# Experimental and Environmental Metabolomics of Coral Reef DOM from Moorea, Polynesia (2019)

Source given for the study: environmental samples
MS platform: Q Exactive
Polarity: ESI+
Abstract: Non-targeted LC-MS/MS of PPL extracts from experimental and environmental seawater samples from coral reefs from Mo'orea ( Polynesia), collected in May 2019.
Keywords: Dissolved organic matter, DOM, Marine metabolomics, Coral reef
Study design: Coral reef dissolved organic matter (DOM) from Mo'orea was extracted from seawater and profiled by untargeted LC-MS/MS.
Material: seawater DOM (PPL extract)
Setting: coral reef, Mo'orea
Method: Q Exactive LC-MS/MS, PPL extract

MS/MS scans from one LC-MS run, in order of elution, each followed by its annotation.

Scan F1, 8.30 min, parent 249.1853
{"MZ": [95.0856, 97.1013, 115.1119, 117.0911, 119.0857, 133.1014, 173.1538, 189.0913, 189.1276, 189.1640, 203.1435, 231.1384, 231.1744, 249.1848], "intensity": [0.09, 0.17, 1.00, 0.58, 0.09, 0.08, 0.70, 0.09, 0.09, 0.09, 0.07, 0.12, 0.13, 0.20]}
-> Composition C16H25O2+; not identified further. Estimated probability 0.98.
Peaks:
  249.1848 C16H25O2+ (precursor)
  231.1744 C16H23O+
  203.1435 C14H19O+
  189.1640 C14H21+
  189.1276 C13H17O+
  173.1538 C10H21O2+
  133.1014 C10H13+
  119.0857 C9H11+
  117.0911 C6H13O2+
  115.1119 C7H15O+
  97.1013 C7H13+
  95.0856 C7H11+

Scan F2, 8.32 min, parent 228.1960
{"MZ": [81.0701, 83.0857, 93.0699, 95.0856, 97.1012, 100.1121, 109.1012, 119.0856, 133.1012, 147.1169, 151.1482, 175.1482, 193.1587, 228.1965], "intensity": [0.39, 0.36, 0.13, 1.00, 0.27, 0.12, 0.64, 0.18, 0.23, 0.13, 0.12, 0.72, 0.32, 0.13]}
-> Composition C13H26NO2+; not identified further. Likely class: Fatty Acyls. Estimated probability 1.00.
Peaks:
  228.1965 C13H26NO2+ (precursor)
  193.1587 C13H21O+
  175.1482 C13H19+
  151.1482 C11H19+
  147.1169 C11H15+
  133.1012 C10H13+
  119.0856 C9H11+
  109.1012 C8H13+
  100.1121 C6H14N+
  97.1012 C7H13+
  95.0856 C7H11+
  93.0699 C7H9+
  83.0857 C6H11+
  81.0701 C6H9+

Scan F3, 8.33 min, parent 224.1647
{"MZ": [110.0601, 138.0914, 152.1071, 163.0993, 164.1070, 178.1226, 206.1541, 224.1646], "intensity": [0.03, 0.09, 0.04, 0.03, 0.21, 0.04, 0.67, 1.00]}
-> C13H22NO2+; most likely C13H21NO2 as [M+H]+. No structure assigned. Estimated probability 0.85.
Peaks:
  224.1646 C13H22NO2+ (precursor)
  206.1541 C13H20NO+
  178.1226 C11H16NO+
  164.1070 C10H14NO+
  152.1071 C9H14NO+
  138.0914 C8H12NO+
  110.0601 C6H8NO+

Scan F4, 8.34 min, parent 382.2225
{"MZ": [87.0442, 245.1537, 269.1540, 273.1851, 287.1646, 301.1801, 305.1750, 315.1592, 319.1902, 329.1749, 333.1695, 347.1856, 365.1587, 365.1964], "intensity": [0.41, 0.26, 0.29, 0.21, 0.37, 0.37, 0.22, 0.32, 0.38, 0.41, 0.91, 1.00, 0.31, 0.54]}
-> C20H32NO6+; most likely C20H28O6 as [M+NH4]+. No structure assigned. Estimated probability 0.99.
Peaks:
  365.1964 C20H29O6+
  347.1856 C20H27O5+
  333.1695 C19H25O5+
  329.1749 C20H25O4+
  319.1902 C19H27O4+
  315.1592 C19H23O4+
  305.1750 C18H25O4+
  301.1801 C19H25O3+
  287.1646 C18H23O3+
  273.1851 C18H25O2+
  269.1540 C18H21O2+
  245.1537 C16H21O2+
  87.0442 C4H7O2+

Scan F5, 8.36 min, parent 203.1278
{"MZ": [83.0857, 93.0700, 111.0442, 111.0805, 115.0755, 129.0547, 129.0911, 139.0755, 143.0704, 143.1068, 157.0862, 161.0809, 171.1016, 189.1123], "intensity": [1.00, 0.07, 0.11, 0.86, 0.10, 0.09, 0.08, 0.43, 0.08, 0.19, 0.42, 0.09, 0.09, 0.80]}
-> C10H19O4+; most likely C10H18O4 as [M+H]+. No structure assigned. Likely class: Fatty Acyls. Estimated probability 0.98.
Structure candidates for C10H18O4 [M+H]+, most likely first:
  8-ethoxy-8-oxooctanoic acid, CCOC(=O)CCCCCCC(=O)O 0.18
  Dimethyl suberate, COC(=O)CCCCCCC(=O)OC 0.13
  Sebacic acid, O=C(O)CCCCCCCCC(=O)O 0.09
  COC(=O)CCCCCCCC(=O)O 0.08
  other 0.52
Peaks:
  189.1123 C9H17O4+
  171.1016 C9H15O3+
  161.0809 C7H13O4+
  157.0862 C8H13O3+
  143.1068 C8H15O2+
  143.0704 C7H11O3+
  139.0755 C8H11O2+
  129.0911 C7H13O2+
  129.0547 C6H9O3+
  115.0755 C6H11O2+
  111.0805 C7H11O+
  111.0442 C6H7O2+
  93.0700 C7H9+
  83.0857 C6H11+

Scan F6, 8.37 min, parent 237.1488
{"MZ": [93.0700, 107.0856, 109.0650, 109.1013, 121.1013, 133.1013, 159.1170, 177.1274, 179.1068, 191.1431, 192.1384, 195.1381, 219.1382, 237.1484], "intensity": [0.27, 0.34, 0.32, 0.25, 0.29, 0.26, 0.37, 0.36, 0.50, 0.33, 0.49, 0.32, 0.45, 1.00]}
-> Composition C14H21O3+; not identified further. Estimated probability 1.00.
Peaks:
  237.1484 C14H21O3+ (precursor)
  219.1382 C14H19O2+
  195.1381 C12H19O2+
  191.1431 C13H19O+
  179.1068 C11H15O2+
  177.1274 C12H17O+
  159.1170 C12H15+
  133.1013 C10H13+
  121.1013 C9H13+
  109.1013 C8H13+
  109.0650 C7H9O+
  107.0856 C8H11+
  93.0700 C7H9+

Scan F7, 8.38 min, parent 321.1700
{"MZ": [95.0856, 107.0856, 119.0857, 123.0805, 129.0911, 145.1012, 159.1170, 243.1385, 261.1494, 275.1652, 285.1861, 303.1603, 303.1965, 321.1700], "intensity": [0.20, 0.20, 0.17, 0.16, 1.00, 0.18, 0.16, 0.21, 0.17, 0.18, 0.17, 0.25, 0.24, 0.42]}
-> Composition C18H25O5+; not identified further. Estimated probability 0.99.
Peaks:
  321.1700 C18H25O5+ (precursor)
  303.1603 C18H23O4+
  275.1652 C17H23O3+
  261.1494 C16H21O3+
  243.1385 C16H19O2+
  159.1170 C12H15+
  145.1012 C11H13+
  129.0911 C7H13O2+
  123.0805 C8H11O+
  119.0857 C9H11+
  107.0856 C8H11+
  95.0856 C7H11+

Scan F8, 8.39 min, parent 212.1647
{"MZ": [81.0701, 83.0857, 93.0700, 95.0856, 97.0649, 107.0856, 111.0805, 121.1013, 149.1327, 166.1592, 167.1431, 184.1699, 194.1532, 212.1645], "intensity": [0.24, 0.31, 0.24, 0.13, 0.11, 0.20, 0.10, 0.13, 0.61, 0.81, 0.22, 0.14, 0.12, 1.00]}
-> Composition C12H22NO2+; not identified further. Estimated probability 1.00.
Peaks:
  212.1645 C12H22NO2+ (precursor)
  194.1532 C12H20NO+
  184.1699 C11H22NO+
  167.1431 C11H19O+
  166.1592 C11H20N+
  149.1327 C11H17+
  121.1013 C9H13+
  111.0805 C7H11O+
  107.0856 C8H11+
  97.0649 C6H9O+
  95.0856 C7H11+
  93.0700 C7H9+
  83.0857 C6H11+
  81.0701 C6H9+

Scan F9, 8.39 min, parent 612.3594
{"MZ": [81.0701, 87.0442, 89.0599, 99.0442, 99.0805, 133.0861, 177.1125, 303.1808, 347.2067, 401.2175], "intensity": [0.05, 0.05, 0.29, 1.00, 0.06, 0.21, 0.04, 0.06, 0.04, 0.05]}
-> C28H54NO13+; most likely C28H50O13 as [M+NH4]+. No structure assigned. Likely class: Carboxylic acids and derivatives. Estimated probability 0.97.
Peaks:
  347.2067 C17H31O7+
  303.1808 C15H27O6+
  177.1125 C8H17O4+
  133.0861 C6H13O3+
  99.0805 C6H11O+
  99.0442 C5H7O2+
  89.0599 C4H9O2+
  87.0442 C4H7O2+
  81.0701 C6H9+

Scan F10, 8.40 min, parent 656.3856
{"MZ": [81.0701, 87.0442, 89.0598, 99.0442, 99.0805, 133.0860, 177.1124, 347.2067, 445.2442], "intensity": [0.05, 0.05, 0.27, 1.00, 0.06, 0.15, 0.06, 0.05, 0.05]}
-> C30H58NO14+; most likely C30H54O14 as [M+NH4]+. No structure assigned. Likely class: Carboxylic acids and derivatives. Estimated probability 0.99.
Peaks:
  347.2067 C17H31O7+
  177.1124 C8H17O4+
  133.0860 C6H13O3+
  99.0805 C6H11O+
  99.0442 C5H7O2+
  89.0598 C4H9O2+
  87.0442 C4H7O2+
  81.0701 C6H9+

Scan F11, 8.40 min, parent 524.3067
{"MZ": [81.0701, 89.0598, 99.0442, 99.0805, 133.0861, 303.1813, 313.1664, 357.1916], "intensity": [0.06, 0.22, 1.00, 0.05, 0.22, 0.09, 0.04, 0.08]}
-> C24H46NO11+; most likely C24H42O11 as [M+NH4]+. No structure assigned. Likely class: Organooxygen compounds. Estimated probability 0.95.
Peaks:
  303.1813 C15H27O6+
  133.0861 C6H13O3+
  99.0805 C6H11O+
  99.0442 C5H7O2+
  89.0598 C4H9O2+
  81.0701 C6H9+

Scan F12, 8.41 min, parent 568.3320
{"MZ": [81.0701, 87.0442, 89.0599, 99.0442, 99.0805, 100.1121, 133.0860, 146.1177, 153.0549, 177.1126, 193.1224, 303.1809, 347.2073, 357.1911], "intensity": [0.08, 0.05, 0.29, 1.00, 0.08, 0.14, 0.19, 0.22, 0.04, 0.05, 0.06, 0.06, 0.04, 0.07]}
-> Composition C26H50NO12+; not identified further. Likely class: Carboxylic acids and derivatives. Estimated probability 1.00.
Peaks:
  347.2073 C17H31O7+
  303.1809 C15H27O6+
  193.1224 C12H17O2+
  177.1126 C8H17O4+
  153.0549 C8H9O3+
  133.0860 C6H13O3+
  99.0805 C6H11O+
  99.0442 C5H7O2+
  89.0599 C4H9O2+
  87.0442 C4H7O2+
  81.0701 C6H9+

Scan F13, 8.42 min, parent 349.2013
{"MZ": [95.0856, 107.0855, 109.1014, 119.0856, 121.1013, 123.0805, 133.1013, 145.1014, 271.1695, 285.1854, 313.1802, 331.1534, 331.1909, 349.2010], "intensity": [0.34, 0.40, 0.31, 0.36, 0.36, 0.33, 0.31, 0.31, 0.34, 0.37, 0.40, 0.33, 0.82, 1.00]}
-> Composition C20H29O5+; not identified further. Estimated probability 1.00.
Peaks:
  349.2010 C20H29O5+ (precursor)
  331.1909 C20H27O4+
  313.1802 C20H25O3+
  285.1854 C19H25O2+
  271.1695 C18H23O2+
  145.1014 C11H13+
  133.1013 C10H13+
  123.0805 C8H11O+
  121.1013 C9H13+
  119.0856 C9H11+
  109.1014 C8H13+
  107.0855 C8H11+
  95.0856 C7H11+

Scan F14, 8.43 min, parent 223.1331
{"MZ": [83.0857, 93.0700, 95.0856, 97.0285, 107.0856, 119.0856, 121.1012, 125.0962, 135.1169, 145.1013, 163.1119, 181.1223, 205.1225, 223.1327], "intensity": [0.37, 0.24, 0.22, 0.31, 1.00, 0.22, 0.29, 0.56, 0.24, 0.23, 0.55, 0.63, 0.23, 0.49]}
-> Composition C13H19O3+; not identified further. Estimated probability 1.00.
Peaks:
  223.1327 C13H19O3+ (precursor)
  205.1225 C13H17O2+
  181.1223 C11H17O2+
  163.1119 C11H15O+
  145.1013 C11H13+
  135.1169 C10H15+
  125.0962 C8H13O+
  121.1012 C9H13+
  119.0856 C9H11+
  107.0856 C8H11+
  97.0285 C5H5O2+
  95.0856 C7H11+
  93.0700 C7H9+
  83.0857 C6H11+

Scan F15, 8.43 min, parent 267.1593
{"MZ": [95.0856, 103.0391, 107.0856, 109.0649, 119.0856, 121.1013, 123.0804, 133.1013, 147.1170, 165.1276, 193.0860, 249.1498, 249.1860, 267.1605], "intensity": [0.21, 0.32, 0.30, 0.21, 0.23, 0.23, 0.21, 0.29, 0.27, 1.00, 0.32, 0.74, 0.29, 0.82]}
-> Composition C15H23O4+; not identified further. Estimated probability 1.00.
Peaks:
  267.1605 C15H23O4+ (precursor)
  193.0860 C11H13O3+
  165.1276 C11H17O+
  147.1170 C11H15+
  133.1013 C10H13+
  123.0804 C8H11O+
  121.1013 C9H13+
  119.0856 C9H11+
  109.0649 C7H9O+
  107.0856 C8H11+
  103.0391 C4H7O3+
  95.0856 C7H11+

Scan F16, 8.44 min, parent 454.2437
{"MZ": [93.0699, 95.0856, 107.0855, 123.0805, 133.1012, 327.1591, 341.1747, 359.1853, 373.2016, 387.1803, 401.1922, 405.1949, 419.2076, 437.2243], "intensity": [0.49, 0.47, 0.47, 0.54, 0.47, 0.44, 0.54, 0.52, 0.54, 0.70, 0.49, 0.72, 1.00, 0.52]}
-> C23H36NO8+; most likely C23H32O8 as [M+NH4]+. No structure assigned. Estimated probability 0.96.
Peaks:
  419.2076 C23H31O7+
  387.1803 C22H27O6+
  373.2016 C22H29O5+
  359.1853 C21H27O5+
  341.1747 C21H25O4+
  327.1591 C20H23O4+
  133.1012 C10H13+
  123.0805 C8H11O+
  107.0855 C8H11+
  95.0856 C7H11+
  93.0699 C7H9+

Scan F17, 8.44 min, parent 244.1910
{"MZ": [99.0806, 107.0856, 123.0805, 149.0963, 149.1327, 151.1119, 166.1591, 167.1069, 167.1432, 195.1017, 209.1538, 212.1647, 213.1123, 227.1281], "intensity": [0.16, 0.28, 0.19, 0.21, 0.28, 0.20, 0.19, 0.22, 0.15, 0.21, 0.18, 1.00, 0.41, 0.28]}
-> Composition C13H26NO3+; not identified further. Estimated probability 1.00.
Peaks:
  212.1647 C12H22NO2+
  209.1538 C13H21O2+
  167.1432 C11H19O+
  167.1069 C10H15O2+
  166.1591 C11H20N+
  151.1119 C10H15O+
  149.1327 C11H17+
  149.0963 C10H13O+
  123.0805 C8H11O+
  107.0856 C8H11+
  99.0806 C6H11O+

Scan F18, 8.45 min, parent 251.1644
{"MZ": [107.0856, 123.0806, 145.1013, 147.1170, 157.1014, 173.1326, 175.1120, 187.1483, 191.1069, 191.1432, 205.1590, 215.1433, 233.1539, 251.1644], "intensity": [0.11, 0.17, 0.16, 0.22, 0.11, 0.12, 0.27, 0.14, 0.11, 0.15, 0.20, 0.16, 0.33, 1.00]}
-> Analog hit: Damsin | C=C1C(=O)OC2C1CCC(C)C1CCC(=O)C12C | [M+H]+ | delta +2.0157 | +H2. Ion C15H23O3+, neutral C15H22O3. Suggests two more hydrogens (a reduced form). The scaffold is a hypothesis.
Peaks:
  251.1644 C15H23O3+ (precursor)
  233.1539 C15H21O2+
  215.1433 C15H19O+
  205.1590 C14H21O+
  191.1432 C13H19O+
  191.1069 C12H15O2+
  187.1483 C14H19+
  175.1120 C12H15O+
  173.1326 C13H17+
  157.1014 C12H13+
  147.1170 C11H15+
  145.1013 C11H13+
  123.0806 C8H11O+
  107.0856 C8H11+

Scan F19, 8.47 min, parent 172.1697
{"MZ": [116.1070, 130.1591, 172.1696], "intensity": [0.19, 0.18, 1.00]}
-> C10H22NO+; most likely C10H21NO as [M+H]+. No structure assigned. Likely class: Carboxylic acids and derivatives. Estimated probability 0.99.
Structure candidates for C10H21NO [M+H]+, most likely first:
  N,N-Dibutylacetamide, CCCCN(CCCC)C(C)=O 0.39
  other 0.61
Peaks:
  172.1696 C10H22NO+ (precursor)
  130.1591 C8H20N+
  116.1070 C6H14NO+

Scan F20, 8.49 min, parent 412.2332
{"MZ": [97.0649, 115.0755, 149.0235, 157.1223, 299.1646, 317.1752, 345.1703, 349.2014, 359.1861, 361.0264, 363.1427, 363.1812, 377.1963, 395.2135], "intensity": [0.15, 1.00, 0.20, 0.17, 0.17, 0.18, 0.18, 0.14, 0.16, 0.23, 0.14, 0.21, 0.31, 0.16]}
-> C21H34NO7+; most likely C21H30O7 as [M+NH4]+. No structure assigned. Estimated probability 0.95.
Peaks:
  377.1963 C21H29O6+
  363.1812 C20H27O6+
  359.1861 C21H27O5+
  349.2014 C20H29O5+
  345.1703 C20H25O5+
  317.1752 C19H25O4+
  299.1646 C19H23O3+
  157.1223 C9H17O2+
  149.0235 C8H5O3+
  115.0755 C6H11O2+
  97.0649 C6H9O+

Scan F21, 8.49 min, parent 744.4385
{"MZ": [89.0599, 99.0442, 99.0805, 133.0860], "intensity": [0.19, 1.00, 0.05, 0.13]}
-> C34H66NO16+; most likely C34H62O16 as [M+NH4]+. No structure assigned. Estimated probability 0.99.
Peaks:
  133.0860 C6H13O3+
  99.0805 C6H11O+
  99.0442 C5H7O2+
  89.0599 C4H9O2+

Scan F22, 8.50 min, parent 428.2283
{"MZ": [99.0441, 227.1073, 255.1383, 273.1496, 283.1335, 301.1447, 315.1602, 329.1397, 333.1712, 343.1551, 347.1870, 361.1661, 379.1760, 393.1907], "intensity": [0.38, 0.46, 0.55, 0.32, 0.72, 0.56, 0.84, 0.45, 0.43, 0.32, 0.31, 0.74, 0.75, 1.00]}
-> C21H34NO8+; most likely C21H30O8 as [M+NH4]+. No structure assigned. Estimated probability 0.99.
Peaks:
  393.1907 C21H29O7+
  379.1760 C20H27O7+
  343.1551 C20H23O5+
  315.1602 C19H23O4+
  283.1335 C18H19O3+
  227.1073 C15H15O2+
  99.0441 C5H7O2+

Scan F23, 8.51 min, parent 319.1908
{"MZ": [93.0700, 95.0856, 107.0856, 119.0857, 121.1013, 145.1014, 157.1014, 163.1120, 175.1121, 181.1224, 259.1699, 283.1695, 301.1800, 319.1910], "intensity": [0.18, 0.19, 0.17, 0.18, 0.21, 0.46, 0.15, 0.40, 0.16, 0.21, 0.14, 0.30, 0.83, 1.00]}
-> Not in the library, but it fragments like parthenolide (C=C1C(=O)OC2C1CCC(C)=CCCC1(C)OC21) offset by +70.0419 = +C4H6O. So [M+H]+ of C19H26O4. The scaffold is a hypothesis.
Peaks:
  319.1910 C19H27O4+ (precursor)
  301.1800 C19H25O3+
  283.1695 C19H23O2+
  259.1699 C17H23O2+
  175.1121 C12H15O+
  163.1120 C11H15O+
  157.1014 C12H13+
  145.1014 C11H13+
  121.1013 C9H13+
  119.0857 C9H11+
  107.0856 C8H11+
  95.0856 C7H11+
  93.0700 C7H9+

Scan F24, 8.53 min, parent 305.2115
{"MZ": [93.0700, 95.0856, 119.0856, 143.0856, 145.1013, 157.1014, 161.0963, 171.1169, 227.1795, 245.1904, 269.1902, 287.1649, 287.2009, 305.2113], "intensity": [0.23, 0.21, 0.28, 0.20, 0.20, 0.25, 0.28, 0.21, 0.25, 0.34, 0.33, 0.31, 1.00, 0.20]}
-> C19H29O3+; most likely C19H28O3 as [M+H]+. No structure assigned. Estimated probability 0.77.
Peaks:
  305.2113 C19H29O3+ (precursor)
  287.2009 C19H27O2+
  269.1902 C19H25O+
  245.1904 C17H25O+
  227.1795 C17H23+
  171.1169 C13H15+
  161.0963 C11H13O+
  157.1014 C12H13+
  145.1013 C11H13+
  143.0856 C11H11+
  119.0856 C9H11+
  95.0856 C7H11+
  93.0700 C7H9+

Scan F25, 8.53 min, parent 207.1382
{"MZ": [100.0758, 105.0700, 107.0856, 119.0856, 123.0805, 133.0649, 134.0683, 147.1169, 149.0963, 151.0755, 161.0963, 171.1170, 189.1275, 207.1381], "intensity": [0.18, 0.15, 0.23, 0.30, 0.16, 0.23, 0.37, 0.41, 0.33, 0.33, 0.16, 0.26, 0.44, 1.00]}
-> Composition C13H19O2+; not identified further. Estimated probability 1.00.
Peaks:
  207.1381 C13H19O2+ (precursor)
  189.1275 C13H17O+
  171.1170 C13H15+
  161.0963 C11H13O+
  151.0755 C9H11O2+
  149.0963 C10H13O+
  147.1169 C11H15+
  133.0649 C9H9O+
  123.0805 C8H11O+
  119.0856 C9H11+
  107.0856 C8H11+
  105.0700 C8H9+

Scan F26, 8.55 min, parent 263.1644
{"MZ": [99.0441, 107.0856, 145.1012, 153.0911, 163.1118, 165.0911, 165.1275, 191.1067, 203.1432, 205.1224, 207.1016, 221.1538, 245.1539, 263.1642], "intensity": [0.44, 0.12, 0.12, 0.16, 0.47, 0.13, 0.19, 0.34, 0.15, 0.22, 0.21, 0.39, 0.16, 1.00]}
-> Composition C16H23O3+; not identified further. Estimated probability 1.00.
Peaks:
  263.1642 C16H23O3+ (precursor)
  245.1539 C16H21O2+
  221.1538 C14H21O2+
  207.1016 C12H15O3+
  205.1224 C13H17O2+
  203.1432 C14H19O+
  191.1067 C12H15O2+
  165.1275 C11H17O+
  165.0911 C10H13O2+
  163.1118 C11H15O+
  153.0911 C9H13O2+
  145.1012 C11H13+
  107.0856 C8H11+
  99.0441 C5H7O2+

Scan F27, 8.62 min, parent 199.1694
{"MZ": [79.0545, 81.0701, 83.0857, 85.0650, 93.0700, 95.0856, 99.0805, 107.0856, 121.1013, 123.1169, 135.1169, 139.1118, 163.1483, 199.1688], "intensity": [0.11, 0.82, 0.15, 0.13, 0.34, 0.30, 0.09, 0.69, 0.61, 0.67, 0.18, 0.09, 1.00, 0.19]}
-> C12H23O2+; most likely C12H22O2 as [M+H]+. No structure assigned. Estimated probability 0.83.
Peaks:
  199.1688 C12H23O2+ (precursor)
  163.1483 C12H19+
  139.1118 C9H15O+
  135.1169 C10H15+
  123.1169 C9H15+
  121.1013 C9H13+
  107.0856 C8H11+
  99.0805 C6H11O+
  95.0856 C7H11+
  93.0700 C7H9+
  85.0650 C5H9O+
  83.0857 C6H11+
  81.0701 C6H9+
  79.0545 C6H7+

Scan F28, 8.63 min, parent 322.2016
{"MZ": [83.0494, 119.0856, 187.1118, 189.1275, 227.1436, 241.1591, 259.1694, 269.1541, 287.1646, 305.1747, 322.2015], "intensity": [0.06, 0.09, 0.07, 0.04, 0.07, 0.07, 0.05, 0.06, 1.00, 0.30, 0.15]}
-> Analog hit: Psilostachyin B | C=C1C(=O)OC2C1CCC(C)=C1CCC(=O)OC12C | [M+NH4]+ | delta +42.0470 | +C3H6. That gives C18H24O4 ([M+NH4]+). The scaffold is a hypothesis.
Peaks:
  322.2015 C18H28NO4+ (precursor)
  305.1747 C18H25O4+
  287.1646 C18H23O3+
  269.1541 C18H21O2+
  259.1694 C17H23O2+
  241.1591 C17H21O+
  227.1436 C16H19O+
  189.1275 C13H17O+
  187.1118 C13H15O+
  119.0856 C9H11+

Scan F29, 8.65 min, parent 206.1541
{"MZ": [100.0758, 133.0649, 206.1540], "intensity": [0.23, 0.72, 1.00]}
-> C13H20NO+; most likely C13H19NO as [M+H]+. No structure assigned. Likely class: Benzene and substituted derivatives. Estimated probability 0.98.
Peaks:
  206.1540 C13H20NO+ (precursor)
  133.0649 C9H9O+
  100.0758 C5H10NO+

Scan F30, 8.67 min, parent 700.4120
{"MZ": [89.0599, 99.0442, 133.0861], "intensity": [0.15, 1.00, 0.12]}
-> C32H62NO15+; most likely C32H58O15 as [M+NH4]+. No structure assigned. Likely class: Carboxylic acids and derivatives. Estimated probability 0.99.
Peaks:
  133.0861 C6H13O3+
  99.0442 C5H7O2+
  89.0599 C4H9O2+

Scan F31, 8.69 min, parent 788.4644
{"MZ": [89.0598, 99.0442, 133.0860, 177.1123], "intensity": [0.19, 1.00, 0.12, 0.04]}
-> C36H70NO17+; most likely C36H66O17 as [M+NH4]+. No structure assigned. Estimated probability 0.95.
Peaks:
  177.1123 C8H17O4+
  133.0860 C6H13O3+
  99.0442 C5H7O2+
  89.0598 C4H9O2+

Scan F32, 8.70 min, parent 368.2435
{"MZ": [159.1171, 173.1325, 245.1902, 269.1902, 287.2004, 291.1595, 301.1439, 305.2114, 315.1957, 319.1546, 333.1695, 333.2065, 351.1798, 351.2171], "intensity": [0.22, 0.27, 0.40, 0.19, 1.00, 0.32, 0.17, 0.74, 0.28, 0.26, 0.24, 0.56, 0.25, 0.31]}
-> C20H34NO5+; most likely C20H30O5 as [M+NH4]+. No structure assigned. Estimated probability 0.99.
Peaks:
  351.2171 C20H31O5+
  333.2065 C20H29O4+
  315.1957 C20H27O3+
  305.2114 C19H29O3+
  291.1595 C17H23O4+
  287.2004 C19H27O2+
  269.1902 C19H25O+
  245.1902 C17H25O+
  173.1325 C13H17+
  159.1171 C12H15+

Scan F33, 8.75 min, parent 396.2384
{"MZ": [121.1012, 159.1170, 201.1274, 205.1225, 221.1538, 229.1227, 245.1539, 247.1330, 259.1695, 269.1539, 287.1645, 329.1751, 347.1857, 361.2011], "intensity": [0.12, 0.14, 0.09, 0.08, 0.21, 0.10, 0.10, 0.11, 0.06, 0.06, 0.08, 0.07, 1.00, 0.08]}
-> C21H34NO6+; most likely C21H30O6 as [M+NH4]+. No structure assigned. Estimated probability 0.99.
Peaks:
  361.2011 C21H29O5+
  347.1857 C20H27O5+
  329.1751 C20H25O4+
  287.1645 C18H23O3+
  269.1539 C18H21O2+
  259.1695 C17H23O2+
  247.1330 C15H19O3+
  245.1539 C16H21O2+
  221.1538 C14H21O2+
  205.1225 C13H17O2+
  201.1274 C14H17O+
  159.1170 C12H15+
  121.1012 C9H13+
